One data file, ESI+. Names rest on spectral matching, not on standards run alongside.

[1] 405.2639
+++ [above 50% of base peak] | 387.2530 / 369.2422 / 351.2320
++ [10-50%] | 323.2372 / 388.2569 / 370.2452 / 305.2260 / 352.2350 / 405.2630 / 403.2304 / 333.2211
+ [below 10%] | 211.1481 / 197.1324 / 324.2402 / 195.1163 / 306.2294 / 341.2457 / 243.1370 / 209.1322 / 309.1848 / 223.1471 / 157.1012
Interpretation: Neutral formula C24H36O5 ([M+H]+); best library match 3a-7,12-diketo-cholanic-acid, SMILES CC(CCC(=O)O)C1CCC2C3C(=O)CC4CC(O)CCC4(C)C3CC(=O)C12C. (Steroids and steroid derivatives). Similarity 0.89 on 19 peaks. Eluted at 4.2 min.
Peak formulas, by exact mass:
- m/z 195.1163 C15H15+
- m/z 197.1324 C15H17+
- m/z 211.1481 C16H19+
- m/z 243.1370 C16H19O2+
- m/z 305.2260 C23H29+
- m/z 309.1848 C21H25O2+ (C3H12O3 lost)
- m/z 333.2211 C24H29O+ (H8O4 lost)
- m/z 341.2457 C23H33O2+ (CH2O2 + H2O lost)
- m/z 369.2422 C24H33O3+ (2 H2O lost)
- m/z 387.2530 C24H35O4+ (H2O lost)
- m/z 405.2630 C24H37O5+ precursor

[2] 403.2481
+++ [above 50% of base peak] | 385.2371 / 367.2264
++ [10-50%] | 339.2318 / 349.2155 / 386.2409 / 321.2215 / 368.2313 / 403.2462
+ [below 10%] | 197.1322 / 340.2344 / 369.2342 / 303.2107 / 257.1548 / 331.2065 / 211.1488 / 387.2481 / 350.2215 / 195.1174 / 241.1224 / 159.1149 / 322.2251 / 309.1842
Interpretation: Neutral formula C24H34O5 ([M+H]+); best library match Dehydrocholic acid, SMILES C1C(=O)CCC2(C)C1CC(=O)C1C2CC(=O)C2(C)C(C(C)CCC(=O)O)CCC12. Compound class: Steroids and steroid derivatives. Eluted at 4.2 min.
Peak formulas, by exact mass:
- m/z 197.1322 C15H17+
- m/z 241.1224 C16H17O2+
- m/z 303.2107 C23H27+
- m/z 309.1842 C21H25O2+ (C3H10O3 lost)
- m/z 339.2318 C23H31O2+ (CH2O2 + H2O lost)
- m/z 349.2155 C24H29O2+ (3 H2O lost)
- m/z 367.2264 C24H31O3+ (2 H2O lost)
- m/z 385.2371 C24H33O4+ (H2O lost)
- m/z 403.2462 C24H35O5+ precursor

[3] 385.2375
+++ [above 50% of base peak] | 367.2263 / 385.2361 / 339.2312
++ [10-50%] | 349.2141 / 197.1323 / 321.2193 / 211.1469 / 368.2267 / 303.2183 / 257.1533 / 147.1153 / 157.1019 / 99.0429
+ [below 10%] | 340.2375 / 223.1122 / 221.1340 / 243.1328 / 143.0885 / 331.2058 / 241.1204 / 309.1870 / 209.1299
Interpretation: The ion is C24H33O4+. Class: Steroids and steroid derivatives. (p = 1.00). Eluted at 4.2 min.
Peak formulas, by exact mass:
- m/z 99.0429 C5H7O2+
- m/z 147.1153 C11H15+
- m/z 197.1323 C15H17+
- m/z 211.1469 C16H19+
- m/z 241.1204 C16H17O2+
- m/z 257.1533 C17H21O2+
- m/z 321.2193 C23H29O+ (CH2O2 + H2O lost)
- m/z 339.2312 C23H31O2+ (CH2O2 lost)
- m/z 349.2141 C24H29O2+ (2 H2O lost)
- m/z 367.2263 C24H31O3+ (H2O lost)
- m/z 385.2361 C24H33O4+ precursor
Chance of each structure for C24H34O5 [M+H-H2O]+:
- Dehydrocholic acid, CC(CCC(=O)O)C1CCC2C3C(=O)CC4CC(=O)CCC4(C)C3CC(=O)C12C (0.20)
- 3,12,15-Trioxo-5beta-cholan-24-oic Acid, CC(CCC(=O)O)C1CC(=O)C2C3CCC4CC(=O)CCC4(C)C3CC(=O)C12C (0.07)
- other (0.73)

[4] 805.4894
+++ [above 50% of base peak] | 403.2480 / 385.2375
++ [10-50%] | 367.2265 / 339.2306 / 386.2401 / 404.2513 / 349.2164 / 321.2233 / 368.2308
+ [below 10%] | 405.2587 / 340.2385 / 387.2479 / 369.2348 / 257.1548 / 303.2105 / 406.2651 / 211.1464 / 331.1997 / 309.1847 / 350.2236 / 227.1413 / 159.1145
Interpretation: The ion is C48H69O10+. (p = 0.90). Eluted at 4.2 min.
Peak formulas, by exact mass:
- m/z 303.2105 C23H27+
- m/z 339.2306 C23H31O2+
- m/z 367.2265 C24H31O3+
- m/z 385.2375 C24H33O4+
- m/z 403.2480 C24H35O5+

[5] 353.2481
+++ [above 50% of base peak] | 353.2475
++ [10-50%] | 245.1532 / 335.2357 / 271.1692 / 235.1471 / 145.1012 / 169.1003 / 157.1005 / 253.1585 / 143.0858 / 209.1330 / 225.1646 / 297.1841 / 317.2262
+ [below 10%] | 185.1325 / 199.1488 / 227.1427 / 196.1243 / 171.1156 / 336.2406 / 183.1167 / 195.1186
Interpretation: The ion is C24H33O2+. Class: Steroids and steroid derivatives. May be an in-source fragment. (p = 1.00). Eluted at 4.3 min.
Peak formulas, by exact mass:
- m/z 143.0858 C11H11+
- m/z 145.1012 C11H13+
- m/z 157.1005 C12H13+
- m/z 169.1003 C13H13+
- m/z 171.1156 C13H15+
- m/z 183.1167 C14H15+
- m/z 185.1325 C14H17+
- m/z 196.1243 C15H16+•
- m/z 227.1427 C16H19O+
- m/z 235.1471 C18H19+
- m/z 245.1532 C16H21O2+
- m/z 253.1585 C18H21O+
- m/z 271.1692 C18H23O2+ (C6H10 lost)
- m/z 297.1841 C20H25O2+ (C4H8 lost)
- m/z 317.2262 C24H29+ (2 H2O lost)
- m/z 335.2357 C24H31O+ (H2O lost)
- m/z 353.2475 C24H33O2+ precursor

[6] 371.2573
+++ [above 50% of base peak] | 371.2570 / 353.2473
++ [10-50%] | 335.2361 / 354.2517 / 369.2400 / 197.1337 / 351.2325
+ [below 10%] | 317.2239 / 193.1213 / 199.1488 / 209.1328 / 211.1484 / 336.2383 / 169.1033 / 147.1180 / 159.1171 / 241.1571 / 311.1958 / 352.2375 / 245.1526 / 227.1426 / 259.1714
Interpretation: The ion is C24H35O3+. Class: Steroids and steroid derivatives. May be an in-source fragment. (p = 1.00). Eluted at 4.3 min.
Peak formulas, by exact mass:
- m/z 159.1171 C12H15+
- m/z 193.1213 C12H17O2+
- m/z 227.1426 C16H19O+
- m/z 241.1571 C17H21O+
- m/z 245.1526 C16H21O2+
- m/z 317.2239 C24H29+ (3 H2O lost)
- m/z 335.2361 C24H31O+ (2 H2O lost)
- m/z 353.2473 C24H33O2+ (H2O lost)
- m/z 371.2570 C24H35O3+ precursor

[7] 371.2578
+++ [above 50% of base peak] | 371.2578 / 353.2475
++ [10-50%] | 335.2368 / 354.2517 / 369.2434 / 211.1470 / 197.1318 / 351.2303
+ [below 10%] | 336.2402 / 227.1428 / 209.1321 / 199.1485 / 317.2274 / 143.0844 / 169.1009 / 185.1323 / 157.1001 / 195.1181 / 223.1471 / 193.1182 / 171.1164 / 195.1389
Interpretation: The ion is C24H35O3+. Class: Steroids and steroid derivatives. May be an in-source fragment. (p = 1.00). Eluted at 4.4 min.
Peak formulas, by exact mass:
- m/z 143.0844 C11H11+
- m/z 157.1001 C12H13+
- m/z 169.1009 C13H13+
- m/z 171.1164 C13H15+
- m/z 185.1323 C14H17+
- m/z 197.1318 C15H17+
- m/z 209.1321 C16H17+
- m/z 211.1470 C16H19+
- m/z 223.1471 C17H19+
- m/z 227.1428 C16H19O+
- m/z 335.2368 C24H31O+ (2 H2O lost)
- m/z 353.2475 C24H33O2+ (H2O lost)
- m/z 371.2578 C24H35O3+ precursor

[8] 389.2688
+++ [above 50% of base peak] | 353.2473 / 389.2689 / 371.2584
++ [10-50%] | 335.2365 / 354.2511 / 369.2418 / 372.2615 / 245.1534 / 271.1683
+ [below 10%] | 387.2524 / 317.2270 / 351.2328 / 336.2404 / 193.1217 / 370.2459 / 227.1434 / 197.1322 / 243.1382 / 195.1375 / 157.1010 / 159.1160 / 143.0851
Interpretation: The ion is C24H37O4+. Class: Steroids and steroid derivatives. May be an in-source fragment. (p = 1.00). Eluted at 4.4 min.
Peak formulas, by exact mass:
- m/z 143.0851 C11H11+
- m/z 157.1010 C12H13+
- m/z 159.1160 C12H15+
- m/z 193.1217 C12H17O2+
- m/z 195.1375 C12H19O2+
- m/z 197.1322 C15H17+
- m/z 245.1534 C16H21O2+
- m/z 271.1683 C18H23O2+
- m/z 335.2365 C24H31O+ (3 H2O lost)
- m/z 353.2473 C24H33O2+ (2 H2O lost)
- m/z 389.2689 C24H37O4+ precursor

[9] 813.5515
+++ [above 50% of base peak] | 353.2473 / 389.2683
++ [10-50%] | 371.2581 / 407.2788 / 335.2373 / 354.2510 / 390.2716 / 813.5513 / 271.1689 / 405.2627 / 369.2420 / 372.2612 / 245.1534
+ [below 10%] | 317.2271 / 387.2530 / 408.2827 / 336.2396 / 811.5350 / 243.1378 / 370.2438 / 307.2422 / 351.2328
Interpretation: The ion is C48H77O10+. Class: Steroids and steroid derivatives. (p = 1.00). Eluted at 4.4 min.
Peak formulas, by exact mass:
- m/z 243.1378 C16H19O2+
- m/z 245.1534 C16H21O2+
- m/z 271.1689 C18H23O2+
- m/z 353.2473 C24H33O2+
- m/z 369.2420 C24H33O3+
- m/z 371.2581 C24H35O3+
- m/z 387.2530 C24H35O4+
- m/z 389.2683 C24H37O4+
- m/z 405.2627 C24H37O5+
- m/z 407.2788 C24H39O5+
- m/z 813.5513 C48H77O10+ precursor

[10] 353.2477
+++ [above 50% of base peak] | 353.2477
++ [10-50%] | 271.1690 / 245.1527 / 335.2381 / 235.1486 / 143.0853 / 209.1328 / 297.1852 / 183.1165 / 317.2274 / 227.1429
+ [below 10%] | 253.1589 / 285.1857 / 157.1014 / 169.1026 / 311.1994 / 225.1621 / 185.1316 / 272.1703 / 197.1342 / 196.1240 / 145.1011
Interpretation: The ion is C24H33O2+. Class: Steroids and steroid derivatives. May be an in-source fragment. (p = 1.00). Eluted at 4.4 min.
Peak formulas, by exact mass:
- m/z 143.0853 C11H11+
- m/z 145.1011 C11H13+
- m/z 157.1014 C12H13+
- m/z 183.1165 C14H15+
- m/z 185.1316 C14H17+
- m/z 196.1240 C15H16+•
- m/z 225.1621 C17H21+
- m/z 227.1429 C16H19O+
- m/z 245.1527 C16H21O2+
- m/z 271.1690 C18H23O2+ (C6H10 lost)
- m/z 311.1994 C21H27O2+ (C3H6 lost)
- m/z 353.2477 C24H33O2+ precursor

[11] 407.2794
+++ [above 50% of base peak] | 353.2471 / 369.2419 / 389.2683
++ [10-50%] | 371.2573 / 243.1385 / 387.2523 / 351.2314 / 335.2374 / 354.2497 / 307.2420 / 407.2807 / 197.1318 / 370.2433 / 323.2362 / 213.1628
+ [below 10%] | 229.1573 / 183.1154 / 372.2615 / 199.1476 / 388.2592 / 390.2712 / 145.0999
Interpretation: The ion is C24H39O5+. Class: Steroids and steroid derivatives. May be an in-source fragment. (p = 1.00). Eluted at 4.4 min.
Peak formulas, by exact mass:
- m/z 145.0999 C11H13+
- m/z 183.1154 C14H15+
- m/z 197.1318 C15H17+
- m/z 199.1476 C15H19+
- m/z 213.1628 C16H21+
- m/z 229.1573 C16H21O+
- m/z 307.2420 C23H31+
- m/z 323.2362 C23H31O+ (CH8O4 lost)
- m/z 353.2471 C24H33O2+ (3 H2O lost)
- m/z 371.2573 C24H35O3+ (2 H2O lost)
- m/z 389.2683 C24H37O4+ (H2O lost)
- m/z 407.2807 C24H39O5+ precursor

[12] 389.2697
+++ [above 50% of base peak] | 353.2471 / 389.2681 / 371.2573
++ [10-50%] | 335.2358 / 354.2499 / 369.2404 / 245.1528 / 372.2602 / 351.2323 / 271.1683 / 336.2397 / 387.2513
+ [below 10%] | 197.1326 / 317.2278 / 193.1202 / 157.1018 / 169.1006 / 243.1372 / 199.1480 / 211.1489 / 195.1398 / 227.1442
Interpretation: The ion is C24H37O4+. Class: Steroids and steroid derivatives. May be an in-source fragment. (p = 1.00). Eluted at 4.4 min.
Peak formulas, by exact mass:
- m/z 169.1006 C13H13+
- m/z 197.1326 C15H17+
- m/z 199.1480 C15H19+
- m/z 243.1372 C16H19O2+
- m/z 245.1528 C16H21O2+
- m/z 271.1683 C18H23O2+
- m/z 335.2358 C24H31O+ (3 H2O lost)
- m/z 353.2471 C24H33O2+ (2 H2O lost)
- m/z 371.2573 C24H35O3+ (H2O lost)
- m/z 389.2681 C24H37O4+ precursor

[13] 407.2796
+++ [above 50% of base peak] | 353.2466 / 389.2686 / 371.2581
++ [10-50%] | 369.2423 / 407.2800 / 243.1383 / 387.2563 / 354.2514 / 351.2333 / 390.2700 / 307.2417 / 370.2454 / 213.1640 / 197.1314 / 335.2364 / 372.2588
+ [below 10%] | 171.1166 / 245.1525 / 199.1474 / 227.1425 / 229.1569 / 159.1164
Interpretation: The ion is C24H39O5+. Class: Steroids and steroid derivatives. May be an in-source fragment. (p = 1.00). Eluted at 4.4 min.
Peak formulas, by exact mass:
- m/z 159.1164 C12H15+
- m/z 171.1166 C13H15+
- m/z 197.1314 C15H17+
- m/z 199.1474 C15H19+
- m/z 229.1569 C16H21O+
- m/z 245.1525 C16H21O2+
- m/z 307.2417 C23H31+
- m/z 335.2364 C24H31O+ (H8O4 lost)
- m/z 353.2466 C24H33O2+ (3 H2O lost)
- m/z 371.2581 C24H35O3+ (2 H2O lost)
- m/z 389.2686 C24H37O4+ (H2O lost)
- m/z 407.2800 C24H39O5+ precursor

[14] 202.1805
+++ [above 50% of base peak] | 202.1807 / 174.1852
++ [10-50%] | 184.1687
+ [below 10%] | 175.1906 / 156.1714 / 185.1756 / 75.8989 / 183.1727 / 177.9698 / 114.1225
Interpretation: C11H24NO2+; most likely C11H23NO2 as [M+H]+. No structure assigned. (p = 0.97). Eluted at 4.4 min.
Peak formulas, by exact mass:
- m/z 174.1852 C10H24NO+ (CO lost)
- m/z 184.1687 C11H22NO+ (H2O lost)
- m/z 202.1807 C11H24NO2+ precursor
Chance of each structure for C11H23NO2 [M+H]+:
- CCCCCCCCN(C=O)CCO (in silico) (0.18)
- other (0.82)

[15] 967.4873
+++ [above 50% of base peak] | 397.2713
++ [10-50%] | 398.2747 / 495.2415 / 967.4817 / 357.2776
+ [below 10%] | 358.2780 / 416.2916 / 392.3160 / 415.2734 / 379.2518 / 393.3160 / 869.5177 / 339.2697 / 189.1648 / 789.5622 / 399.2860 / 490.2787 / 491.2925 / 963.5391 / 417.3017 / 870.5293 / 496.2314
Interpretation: The ion is C48H80NaO14S2+. Class: Steroids and steroid derivatives. (p = 1.00). Eluted at 4.5 min.
Peak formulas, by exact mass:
- m/z 357.2776 C24H37O2+
- m/z 869.5177 C48H78NaO10S+ (H2O4S lost)
- m/z 967.4817 C48H80NaO14S2+ precursor
Chance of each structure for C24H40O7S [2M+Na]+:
- CC(CCC(=O)O)C1CCC2C3CCC4CC(OS(=O)(=O)O)CCC4(C)C3CC(O)C12C (0.30)
- Ursodeoxycholic acid 3-sulfate, CC(CCC(=O)O)C1CCC2C3C(O)CC4CC(OS(=O)(=O)O)CCC4(C)C3CCC12C (0.05)
- other (0.65)

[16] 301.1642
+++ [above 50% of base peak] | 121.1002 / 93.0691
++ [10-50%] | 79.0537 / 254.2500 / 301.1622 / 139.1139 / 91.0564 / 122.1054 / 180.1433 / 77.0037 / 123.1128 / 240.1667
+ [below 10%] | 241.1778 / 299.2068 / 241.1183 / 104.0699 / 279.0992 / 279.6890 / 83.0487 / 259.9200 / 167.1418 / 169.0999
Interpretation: The ion is C15H25O6+. (p = 0.97). Eluted at 4.6 min.
Peak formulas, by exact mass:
- m/z 79.0537 C6H7+
- m/z 83.0487 C5H7O+
- m/z 93.0691 C7H9+
- m/z 121.1002 C9H13+
- m/z 167.1418 C11H19O+
- m/z 169.0999 C13H13+
- m/z 301.1622 C15H25O6+ precursor

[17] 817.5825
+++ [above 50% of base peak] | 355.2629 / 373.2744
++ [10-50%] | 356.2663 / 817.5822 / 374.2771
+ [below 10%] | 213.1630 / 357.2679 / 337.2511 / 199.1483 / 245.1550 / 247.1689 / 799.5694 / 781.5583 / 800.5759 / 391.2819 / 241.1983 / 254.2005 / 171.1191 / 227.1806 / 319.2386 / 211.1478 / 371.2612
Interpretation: The ion is C48H81O10+. Class: Steroids and steroid derivatives. (p = 1.00). Eluted at 4.7 min.
Peak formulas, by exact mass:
- m/z 213.1630 C16H21+
- m/z 337.2511 C24H33O+
- m/z 355.2629 C24H35O2+
- m/z 817.5822 C48H81O10+ precursor

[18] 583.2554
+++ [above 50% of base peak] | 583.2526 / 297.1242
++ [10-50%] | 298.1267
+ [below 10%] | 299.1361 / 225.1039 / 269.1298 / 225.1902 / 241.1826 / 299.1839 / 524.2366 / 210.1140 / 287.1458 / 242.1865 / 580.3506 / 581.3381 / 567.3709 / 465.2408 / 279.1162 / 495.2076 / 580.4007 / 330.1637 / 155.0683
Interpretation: C33H35N4O6+; most likely C33H34N4O6 as [M+H]+. No structure assigned. (p = 0.90). Eluted at 4.8 min.
Peak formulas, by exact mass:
- m/z 279.1162 C22H15+
- m/z 297.1242 C20H15N3+•
- m/z 299.1361 C14H21NO6+•
- m/z 330.1637 C14H24N3O6+
- m/z 583.2526 C33H35N4O6+ precursor

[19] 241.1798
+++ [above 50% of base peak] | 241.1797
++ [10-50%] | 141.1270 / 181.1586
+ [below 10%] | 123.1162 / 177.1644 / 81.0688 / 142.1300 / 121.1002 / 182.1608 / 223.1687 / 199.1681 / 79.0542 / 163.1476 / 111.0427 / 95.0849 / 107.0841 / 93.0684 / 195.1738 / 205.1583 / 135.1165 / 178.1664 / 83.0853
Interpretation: The ion is C14H25O3+. (p = 0.99). Eluted at 4.9 min.
Peak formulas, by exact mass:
- m/z 79.0542 C6H7+
- m/z 81.0688 C6H9+
- m/z 95.0849 C7H11+
- m/z 107.0841 C8H11+
- m/z 111.0427 C6H7O2+
- m/z 121.1002 C9H13+
- m/z 123.1162 C9H15+
- m/z 135.1165 C10H15+
- m/z 141.1270 C9H17O+
- m/z 163.1476 C12H19+ (C2H6O3 lost)
- m/z 181.1586 C12H21O+ (C2H4O2 lost)
- m/z 195.1738 C13H23O+ (CH2O2 lost)
- m/z 199.1681 C12H23O2+ (C2H2O lost)
- m/z 205.1583 C14H21O+ (2 H2O lost)
- m/z 223.1687 C14H23O2+ (H2O lost)
- m/z 241.1797 C14H25O3+ precursor

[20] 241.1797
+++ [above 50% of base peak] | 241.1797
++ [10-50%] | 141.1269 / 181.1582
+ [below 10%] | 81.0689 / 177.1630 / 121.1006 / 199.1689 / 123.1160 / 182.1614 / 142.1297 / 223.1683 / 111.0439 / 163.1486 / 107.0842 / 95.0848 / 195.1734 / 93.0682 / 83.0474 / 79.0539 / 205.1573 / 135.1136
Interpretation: The ion is C14H25O3+. (p = 0.99). Eluted at 4.9 min.
Peak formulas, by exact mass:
- m/z 81.0689 C6H9+
- m/z 95.0848 C7H11+
- m/z 107.0842 C8H11+
- m/z 111.0439 C6H7O2+
- m/z 121.1006 C9H13+
- m/z 123.1160 C9H15+
- m/z 141.1269 C9H17O+
- m/z 177.1630 C13H21+ (CH2O2 + H2O lost)
- m/z 181.1582 C12H21O+ (C2H4O2 lost)
- m/z 195.1734 C13H23O+ (CH2O2 lost)
- m/z 199.1689 C12H23O2+ (C2H2O lost)
- m/z 223.1683 C14H23O2+ (H2O lost)
- m/z 241.1797 C14H25O3+ precursor

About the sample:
Source: Homo sapiens
Instrument: maXis impact HD
Preparation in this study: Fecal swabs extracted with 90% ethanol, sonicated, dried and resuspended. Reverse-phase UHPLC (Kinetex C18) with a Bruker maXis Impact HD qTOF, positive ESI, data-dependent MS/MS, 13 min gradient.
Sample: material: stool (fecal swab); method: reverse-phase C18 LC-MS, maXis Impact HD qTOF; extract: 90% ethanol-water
Project: American Gut Phase 1 - Metabolomics
